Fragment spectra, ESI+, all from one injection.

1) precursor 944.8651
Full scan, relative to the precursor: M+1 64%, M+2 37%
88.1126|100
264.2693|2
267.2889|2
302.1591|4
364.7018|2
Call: Composition C60H114NO6+; not identified further. RT 863 s.

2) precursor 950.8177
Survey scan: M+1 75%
67.0548|51 C5H7+
69.0706|48 C5H9+
79.0548|28 C6H7+
81.0704|83 C6H9+
83.0861|39 C6H11+
91.0548|39 C7H7+
93.0702|39 C7H9+
95.0860|74 C7H11+
97.1017|22 C7H13+
107.0860|19 C8H11+
109.1015|46 C8H13+
119.0860|25 C9H11+
121.1015|40 C9H13+
123.1171|19 C9H15+
133.1012|22 C10H13+
135.1169|33 C10H15+
145.1008|19 C11H13+
265.2529|22 C18H33O+
339.2890|18
603.5338|100
629.5479|28
651.5385|51 C43H71O4+
Call: [M+NH4]+ of TG 58:7, C61H104O6 (rule-based lipid annotation). Only the total of carbons and double bonds is known. RT 864 s.

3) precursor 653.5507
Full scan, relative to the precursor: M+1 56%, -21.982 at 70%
55.0551|29 C4H7+
57.0706|19 C4H9+
67.0550|74 C5H7+
69.0706|44 C5H9+
79.0548|33 C6H7+
81.0705|93 C6H9+
83.0862|42 C6H11+
91.0548|33 C7H7+
93.0704|49 C7H9+
95.0860|96 C7H11+
97.1016|28 C7H13+
105.0705|34 C8H9+
107.0861|32 C8H11+
109.1016|37 C8H13+
119.0858|30 C9H11+
121.1016|47 C9H13+
123.1174|18 C9H15+
131.0859|16 C10H11+
133.1015|26 C10H13+
135.1171|31 C10H15+
149.1330|14 C11H17+
653.5498|100 C43H73O4+ (precursor)
Call: Composition C43H73O4+; not identified further. Class: Glycerolipids. RT 868 s.

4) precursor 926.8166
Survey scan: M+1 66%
67.0547|59 C5H7+
69.0703|46 C5H9+
79.0548|35 C6H7+
81.0704|90 C6H9+
83.0859|43 C6H11+
85.1018|26 C6H13+
91.0542|24 C7H7+
93.0703|33 C7H9+
95.0860|100 C7H11+
97.1015|29 C7H13+
105.0703|22 C8H9+
107.0860|29 C8H11+
109.1016|55 C8H13+
121.1014|46 C9H13+
135.1169|30 C10H15+
137.1329|21 C10H17+
577.5189|33 C37H69O4+
603.5347|71 C39H71O4+
625.5186|30 C41H69O4+
627.5393|100 C41H71O4+
629.5541|64 C41H73O4+
653.5500|47 C43H73O4+
Call: Lipid: TG 56:5 (C59H104O6, [M+NH4]+). Sum composition; the individual chains are not resolved. RT 870 s.

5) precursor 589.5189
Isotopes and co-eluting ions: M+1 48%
55.0549|27 C4H7+
57.0706|29 C4H9+
67.0548|57 C5H7+
69.0705|59 C5H9+
71.0861|22 C5H11+
79.0549|13 C6H7+
81.0704|86 C6H9+
83.0860|54 C6H11+
85.1017|13 C6H13+
93.0704|19 C7H9+
95.0859|90 C7H11+
97.1016|45 C7H13+
107.0858|18 C8H11+
109.1015|44 C8H13+
111.1169|16 C8H15+
121.1012|33 C9H13+
123.1170|22 C9H15+
135.1169|28 C10H15+
137.1322|11 C10H17+
149.1328|16 C11H17+
214.8694|17
589.5191|100 C38H69O4+ (precursor)
Call: Composition C38H69O4+; not identified further. Class: Glycerolipids. RT 870 s.

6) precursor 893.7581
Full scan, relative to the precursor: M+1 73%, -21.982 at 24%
67.0550|4 C5H7+
69.0705|3 C5H9+
71.0863|2 C5H11+
81.0704|6 C6H9+
83.0864|3 C6H11+
85.1017|2 C6H13+
95.0862|7 C7H11+
97.1014|3 C7H13+
109.1015|3 C8H13+
121.1018|2 C9H13+
135.1170|2 C10H15+
575.5070|2 C37H67O4+
589.5221|5 C38H69O4+
591.5395|5 C38H71O4+
597.4849|4 C37H66NaO4+
603.5336|2 C37H72NaO4+
611.5052|9
613.5159|6
615.5304|2
623.5047|6 C39H68NaO4+
637.5156|3
893.7575|100 C56H102NaO6+ (precursor)
Call: Best ion formula, uncertain: C56H102NaO6+. RT 873 s.

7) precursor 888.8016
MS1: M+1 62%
67.0549|37 C5H7+
69.0707|21 C5H9+
71.0863|24 C5H11+
79.0547|13 C6H7+
81.0705|58 C6H9+
83.0862|33 C6H11+
85.1016|13 C6H13+
93.0704|18 C7H9+
95.0858|79 C7H11+
97.1016|36 C7H13+
109.1013|46 C8H13+
121.1013|23 C9H13+
123.1174|26 C9H15+
135.1170|19 C10H15+
263.2368|13 C18H31O+
302.1605|22 C14H24NO6+
575.4991|45
589.5184|100 C38H69O4+
591.5359|78 C38H71O4+
601.5191|60 C39H69O4+
603.5308|17
615.5303|34
Call: Composition C56H106NO6+; not identified further. Class: Glycerolipids. RT 874 s.

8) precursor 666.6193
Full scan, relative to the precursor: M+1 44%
60.9942|16
71.0863|10 C5H11+
71.9151|7
95.0863|17 C7H11+
109.1020|13 C8H13+
135.1173|14 C10H15+
147.1172|17 C11H15+
149.1330|9 C11H17+
161.1326|22 C12H17+
175.1485|14 C13H19+
190.9218|7
203.1807|7 C15H23+
221.1152|7
229.1980|7
233.2282|7 C17H29+
243.2124|10 C18H27+
287.2740|7 C21H35+
369.3523|100 C27H45+
Call: CE 18:2, C45H76O2, [M+NH4]+; cholesteryl ester by its class-specific fragments. RT 875 s.

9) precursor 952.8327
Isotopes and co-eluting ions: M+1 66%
67.0551|69 C5H7+
69.0708|43 C5H9+
71.0864|38 C5H11+
81.0703|81 C6H9+
83.0861|40 C6H11+
91.0548|34 C7H7+
93.0705|36 C7H9+
95.0859|100 C7H11+
97.1014|30 C7H13+
105.0706|34 C8H9+
109.1019|34 C8H13+
121.1013|42 C9H13+
133.1015|27 C10H13+
135.1168|40 C10H15+
214.8071|38
214.8270|46
214.8456|29
577.5152|48
605.5475|44
631.5648|57
651.5355|31 C43H71O4+
653.5463|44
Call: Best ion formula, uncertain: C61H110NO6+. RT 877 s.

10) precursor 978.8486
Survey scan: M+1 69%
69.0704|29 C5H9+
79.0547|48 C6H7+
81.0705|100 C6H9+
83.0859|37 C6H11+
91.0545|45 C7H7+
93.0704|33 C7H9+
95.0859|81 C7H11+
97.1015|37 C7H13+
105.0700|31 C8H9+
107.0860|25 C8H11+
109.1014|57 C8H13+
119.0855|37 C9H11+
121.1012|43 C9H13+
131.0853|43 C10H11+
133.1012|32 C10H13+
135.1167|34 C10H15+
302.2088|28
603.5356|69 C39H71O4+
631.5608|27
677.5457|29
679.5651|34
681.5735|33 C44H75NO4+•
Call: Composition C63H112NO6+; not identified further. Class: Glycerolipids. RT 878 s.

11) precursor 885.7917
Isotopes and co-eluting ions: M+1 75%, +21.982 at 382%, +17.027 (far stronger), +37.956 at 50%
67.0550|35 C5H7+
69.0706|41 C5H9+
71.0862|14 C5H11+
79.0550|10 C6H7+
81.0706|57 C6H9+
83.0862|47 C6H11+
85.1017|11 C6H13+
93.0705|15 C7H9+
95.0861|68 C7H11+
97.1017|45 C7H13+
107.0862|13 C8H11+
109.1018|37 C8H13+
111.1174|15 C8H15+
121.1016|34 C9H13+
123.1171|22 C9H15+
135.1168|29 C10H15+
149.1328|16 C11H17+
265.2531|31 C18H33O+
339.2897|32 C21H39O3+
529.4965|10
603.5353|100 C39H71O4+
885.7861|43 C57H105O6+ (precursor)
Call: C57H105O6+; most likely C57H104O6 as [M+H]+. No structure assigned. Class: Glycerolipids. RT 879 s.

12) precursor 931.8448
67.0551|48 C5H7+
69.0706|45 C5H9+
71.0863|25 C5H11+
81.0707|92 C6H9+
83.0863|51 C6H11+
95.0858|100 C7H11+
97.1016|25 C7H13+
109.1013|41 C8H13+
121.1017|42 C9H13+
123.1175|28 C9H15+
339.2899|30 C21H39O3+
603.5255|57 C38H69NO4+•
604.5330|43 C38H70NO4+
605.5499|53
627.5336|63 C36H71N2O6+
630.5527|38
631.5567|70 C40H73NO4+•
632.5637|72 C40H74NO4+
633.5765|52
634.5781|41 C40H76NO4+
647.5001|86
649.5134|77
Call: Composition C58H111N2O6+; not identified further. Another ion of the same compound would help confirm this. RT 879 s.

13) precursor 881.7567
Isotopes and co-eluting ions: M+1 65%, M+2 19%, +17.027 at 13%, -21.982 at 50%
67.0549|3 C5H7+
69.0706|4 C5H9+
71.0861|4 C5H11+
79.0546|2 C6H7+
81.0704|5 C6H9+
83.0861|4 C6H11+
85.1015|3 C6H13+
95.0861|6 C7H11+
97.1017|2 C7H13+
109.1013|3 C8H13+
121.1018|3 C9H13+
135.1167|2 C10H15+
302.1527|2
302.2162|2
413.4893|1
577.5185|13
599.5011|20 C37H68NaO4+
599.5975|2 C38H79O4+
603.5374|9
625.5151|13
712.3372|2
881.7567|100 C55H102NaO6+ (precursor)
Call: C55H102NaO6+; most likely C55H102O6 as [M+Na]+. No structure assigned. Class: Glycerolipids. RT 882 s.

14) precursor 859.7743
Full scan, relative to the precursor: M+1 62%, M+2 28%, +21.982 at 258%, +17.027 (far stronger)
67.0549|47 C5H7+
69.0705|45 C5H9+
71.0862|35 C5H11+
81.0705|58 C6H9+
83.0861|55 C6H11+
85.1016|25 C6H13+
93.0703|14 C7H9+
95.0860|87 C7H11+
97.1018|42 C7H13+
107.0859|17 C8H11+
109.1013|52 C8H13+
111.1171|17 C8H15+
121.1014|35 C9H13+
123.1170|25 C9H15+
135.1172|28 C10H15+
247.2424|15 C18H31+
265.2520|33
313.2762|24 C19H37O3+
339.2884|21
577.5197|100 C37H69O4+
603.5370|74 C39H71O4+
859.7795|24 C55H103O6+ (precursor)
Call: C55H103O6+; most likely C55H102O6 as [M+H]+. No structure assigned. Class: Glycerolipids. RT 883 s.

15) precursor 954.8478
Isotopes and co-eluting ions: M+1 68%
67.0550|65 C5H7+
69.0706|36 C5H9+
71.0861|41 C5H11+
81.0704|100 C6H9+
83.0862|56 C6H11+
85.1018|32 C6H13+
91.0548|38 C7H7+
93.0704|46 C7H9+
95.0859|98 C7H11+
97.1017|39 C7H13+
107.0857|37 C8H11+
109.1016|61 C8H13+
121.1018|66 C9H13+
123.1174|33 C9H15+
135.1171|35 C10H15+
577.5195|43 C37H69O4+
605.5565|61 C42H71NO+•
631.5626|51
653.5460|40
655.5665|88 C43H75O4+
657.5804|38
681.5774|31
Call: Composition C61H112NO6+; not identified further. Class: Glycerolipids. RT 889 s.

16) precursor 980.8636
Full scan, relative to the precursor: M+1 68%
69.0705|32 C5H9+
71.0863|24 C5H11+
79.0547|18 C6H7+
81.0704|76 C6H9+
83.0862|47 C6H11+
85.1016|18 C6H13+
91.0547|32 C7H7+
93.0705|40 C7H9+
95.0859|100 C7H11+
97.1018|33 C7H13+
105.0704|20 C8H9+
107.0859|32 C8H11+
109.1016|48 C8H13+
119.0857|25 C9H11+
121.1016|44 C9H13+
123.1171|25 C9H15+
133.1013|19 C10H13+
135.1169|24 C10H15+
605.5536|20 C39H73O4+
631.5686|50 C41H75O4+
653.5485|33
681.5759|47
Call: Best ion formula, uncertain: C63H114NO6+. RT 890 s.

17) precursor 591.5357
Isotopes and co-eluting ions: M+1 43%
55.0551|17 C4H7+
57.0707|53 C4H9+
67.0550|25 C5H7+
69.0706|30 C5H9+
71.0862|41 C5H11+
81.0706|39 C6H9+
83.0862|42 C6H11+
85.1018|29 C6H13+
93.0705|10 C7H9+
95.0861|64 C7H11+
97.1018|30 C7H13+
107.0860|6 C8H11+
109.1017|36 C8H13+
111.1173|12 C8H15+
121.1016|17 C9H13+
123.1171|17 C9H15+
135.1171|17 C10H15+
149.1329|8 C11H17+
214.8710|9
253.2538|6 C17H33O+
265.2533|10 C18H33O+
591.5353|100 C38H71O4+ (precursor)
Call: Composition C38H71O4+; not identified further. Class: Glycerolipids. RT 891 s.

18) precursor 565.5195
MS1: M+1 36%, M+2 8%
55.0549|9 C4H7+
57.0706|87 C4H9+
60.9971|5
67.0550|17 C5H7+
69.0706|17 C5H9+
71.0862|79 C5H11+
81.0704|35 C6H9+
83.0861|33 C6H11+
85.1018|54 C6H13+
95.0860|56 C7H11+
97.1017|24 C7H13+
99.1171|5 C7H15+
109.1016|34 C8H13+
111.1176|6 C8H15+
123.1170|18 C9H15+
125.1333|3
137.1326|5 C10H17+
214.9347|8
214.9729|7
239.2373|13 C16H31O+
253.2533|10 C17H33O+
565.5200|100 C36H69O4+ (precursor)
Call: Composition C36H69O4+; not identified further. Class: Glycerolipids. RT 894 s.

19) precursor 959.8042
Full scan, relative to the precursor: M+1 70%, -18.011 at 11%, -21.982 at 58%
67.0549|2 C5H7+
69.0704|3 C5H9+
71.0863|2 C5H11+
81.0705|4 C6H9+
83.0859|2 C6H11+
85.1015|2 C6H13+
91.0550|2 C7H7+
93.0702|2 C7H9+
95.0859|5 C7H11+
97.1019|3 C7H13+
102.1282|7
109.1016|2 C8H13+
121.1016|2 C9H13+
627.5344|2
633.5837|3
647.5046|4 C41H68NaO4+
649.5170|4 C41H70NaO4+
655.5656|7
675.5374|5 C43H72NaO4+
677.5522|3
703.5634|3 C45H76NaO4+
959.8036|100 C61H108NaO6+ (precursor)
Call: Best ion formula, uncertain: C61H108NaO6+. RT 895 s.

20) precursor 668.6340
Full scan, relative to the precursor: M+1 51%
60.9966|9
71.0863|7 C5H11+
83.0861|7 C6H11+
95.0859|10 C7H11+
103.9572|7
109.1014|7 C8H13+
121.1009|7 C9H13+
123.1170|8 C9H15+
130.9469|6
133.1015|10 C10H13+
135.1171|17 C10H15+
137.1328|7 C10H17+
147.1171|29 C11H15+
149.1328|7 C11H17+
161.1326|22 C12H17+
175.1484|16 C13H19+
189.1634|6
203.1803|6 C15H23+
215.1794|8 C16H23+
243.2126|8 C18H27+
302.2103|11
369.3517|100 C27H45+
Call: CE 18:1, C45H78O2, [M+NH4]+; cholesteryl ester by its class-specific fragments. Double-bond position and branching are not determined. RT 898 s.

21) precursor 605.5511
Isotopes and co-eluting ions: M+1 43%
55.0550|21 C4H7+
57.0706|73 C4H9+
60.9741|10
67.0550|38 C5H7+
69.0706|46 C5H9+
71.0863|51 C5H11+
81.0705|57 C6H9+
83.0862|54 C6H11+
85.1019|34 C6H13+
93.0703|14 C7H9+
95.0861|74 C7H11+
97.1016|45 C7H13+
109.1017|43 C8H13+
111.1173|21 C8H15+
121.1016|20 C9H13+
123.1172|21 C9H15+
135.1167|17 C10H15+
137.1329|9 C10H17+
214.8186|35
214.8411|7
265.2515|13
605.5502|100 C39H73O4+ (precursor)
Call: C39H73O4+; most likely C39H74O5 as [M+H-H2O]+. No structure assigned. Class: Glycerolipids. RT 902 s.

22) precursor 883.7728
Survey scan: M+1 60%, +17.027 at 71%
67.0548|2 C5H7+
69.0702|3 C5H9+
71.0861|4 C5H11+
81.0703|5 C6H9+
83.0862|4 C6H11+
85.1019|3 C6H13+
95.0860|5 C7H11+
97.1017|4 C7H13+
109.1014|6 C8H13+
162.0677|2 C10H10O2+•
263.3026|2
302.1581|3
354.9670|2
577.5192|6
579.5331|6 C35H72NaO4+
587.0217|3
599.5032|11 C37H68NaO4+
601.5181|7 C37H70NaO4+
605.5500|6
627.5321|13 C39H72NaO4+
649.6393|2
883.7719|100 C55H104NaO6+ (precursor)
Call: C55H104NaO6+; most likely C55H104O6 as [M+Na]+. No structure assigned. Class: Glycerolipids. RT 906 s.

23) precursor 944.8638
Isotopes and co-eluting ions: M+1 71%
67.0549|26 C5H7+
69.0705|28 C5H9+
71.0862|12 C5H11+
79.0549|11 C6H7+
81.0703|40 C6H9+
83.0861|28 C6H11+
85.1016|10 C6H13+
88.1126|23
95.0860|46 C7H11+
97.1017|24 C7H13+
109.1014|32 C8H13+
111.1171|8 C8H15+
121.1015|16 C9H13+
123.1171|11 C9H15+
135.1173|16 C10H15+
265.2529|11 C18H33O+
601.5201|39 C39H69O4+
603.5375|24 C39H71O4+
617.5501|27 C40H73O4+
631.5646|15
645.5815|100 C42H77O4+
647.5988|47 C42H79O4+
Call: Composition C60H114NO6+; not identified further. Class: Glycerolipids. RT 906 s.

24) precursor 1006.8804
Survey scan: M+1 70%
71.0862|19 C5H11+
79.0547|16 C6H7+
81.0706|33 C6H9+
83.0861|29 C6H11+
85.1017|14 C6H13+
91.0548|17 C7H7+
93.0704|14 C7H9+
95.0860|42 C7H11+
97.1018|25 C7H13+
109.1017|29 C8H13+
117.0700|9 C9H9+
121.1014|13 C9H13+
123.1170|15 C9H15+
131.0858|12 C10H11+
133.1014|11 C10H13+
135.1170|11 C10H15+
145.1019|12 C11H13+
149.1328|9 C11H17+
302.1594|10
578.3768|8
649.5216|10 C43H69O4+
661.6126|100 C43H81O4+
Call: Best ion formula, uncertain: C65H116NO6+. RT 907 s.

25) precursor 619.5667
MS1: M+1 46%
55.0549|16 C4H7+
57.0706|51 C4H9+
67.0550|29 C5H7+
69.0705|42 C5H9+
71.0862|46 C5H11+
81.0704|47 C6H9+
83.0861|43 C6H11+
85.1017|27 C6H13+
93.0703|5 C7H9+
95.0860|66 C7H11+
97.1017|33 C7H13+
107.0860|6 C8H11+
109.1016|32 C8H13+
111.1172|15 C8H15+
121.1014|16 C9H13+
123.1173|17 C9H15+
135.1168|16 C10H15+
137.1329|9 C10H17+
149.1327|7 C11H17+
214.7942|6
265.2535|9 C18H33O+
619.5662|100 C40H75O4+ (precursor)
Call: Composition C40H75O4+; not identified further. Class: Glycerolipids. RT 910 s.

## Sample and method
Organism or sample type: Mus musculus
MS platform: Thermo Q Exactive HF-X Orbitrap
Extract: water/methanol/MTBE liquid-liquid partition
Method: reversed phase C18 lipidomics, positive/negative switching
Material: liver
Genotype: p53 K316P mutant
Strain: C57BL/6J
This injection: experimental factor(s): p53 K316P m/m
Study: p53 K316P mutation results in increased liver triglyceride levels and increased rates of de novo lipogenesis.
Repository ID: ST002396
